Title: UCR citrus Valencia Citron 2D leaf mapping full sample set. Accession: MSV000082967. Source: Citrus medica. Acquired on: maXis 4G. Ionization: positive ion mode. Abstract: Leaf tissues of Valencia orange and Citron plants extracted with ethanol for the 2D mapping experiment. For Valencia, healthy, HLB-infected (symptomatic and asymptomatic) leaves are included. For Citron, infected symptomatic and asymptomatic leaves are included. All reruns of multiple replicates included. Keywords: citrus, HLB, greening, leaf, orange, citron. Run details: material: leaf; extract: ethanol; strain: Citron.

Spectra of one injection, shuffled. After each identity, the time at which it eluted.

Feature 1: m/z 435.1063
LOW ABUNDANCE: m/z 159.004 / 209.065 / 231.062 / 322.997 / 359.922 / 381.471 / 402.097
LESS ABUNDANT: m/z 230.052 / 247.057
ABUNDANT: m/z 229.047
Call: The ion is C22H20NaO8+. Confidence 0.99. Retention time: 4.17 min.
Peak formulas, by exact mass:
  247.057 = C11H12NaO5+
  231.062 = C11H12NaO4+

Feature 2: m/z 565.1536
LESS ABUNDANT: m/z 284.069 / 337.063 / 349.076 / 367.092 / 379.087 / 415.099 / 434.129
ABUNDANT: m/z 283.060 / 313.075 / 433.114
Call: Likely formula C26H28O14 ([M+H]+, ion C26H29O14+). Confidence 0.99. Retention time: 2.25 min.
Peak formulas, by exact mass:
  433.114 = C21H21O10+
  415.099 = C21H19O9+
  379.087 = C14H19O12+
  349.076 = C13H17O11+
  337.063 = C8H17O14+
  313.075 = C10H17O11+
  283.060 = C16H11O5+

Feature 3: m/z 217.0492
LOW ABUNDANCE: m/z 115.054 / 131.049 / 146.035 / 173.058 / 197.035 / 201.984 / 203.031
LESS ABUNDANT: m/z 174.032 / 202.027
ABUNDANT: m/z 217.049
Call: Neutral formula C12H8O4 ([M+H]+); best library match Bergapten, SMILES COc1c2ccoc2cc2oc(=O)ccc12. The spectrum does not separate it from Isobergaptene (COc1cc2occc2c2oc(=O)ccc12). Retention time: 4.35 min.
Peak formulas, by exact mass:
  217.049 = C12H9O4+ (precursor)
  173.058 = C11H9O2+ loss of CO2
  131.049 = C9H7O+ loss of C3H2O3
  115.054 = C9H7+

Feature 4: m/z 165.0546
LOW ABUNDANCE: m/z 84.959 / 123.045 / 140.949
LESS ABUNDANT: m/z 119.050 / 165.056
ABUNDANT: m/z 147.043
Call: Tentative composition C9H9O3+. Confidence 0.86. Retention time: 1.54 min.
Peak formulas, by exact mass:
  165.056 = C9H9O3+ (precursor)
  147.043 = C9H7O2+ loss of H2O
  119.050 = C8H7O+ loss of CH2O2

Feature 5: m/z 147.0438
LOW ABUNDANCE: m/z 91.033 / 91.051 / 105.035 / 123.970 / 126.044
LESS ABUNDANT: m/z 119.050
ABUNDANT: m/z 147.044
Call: The ion is C9H7O2+. Confidence 0.99. Retention time: 2.92 min.
Peak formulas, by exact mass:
  147.044 = C9H7O2+ (precursor)
  119.050 = C8H7O+ loss of CO
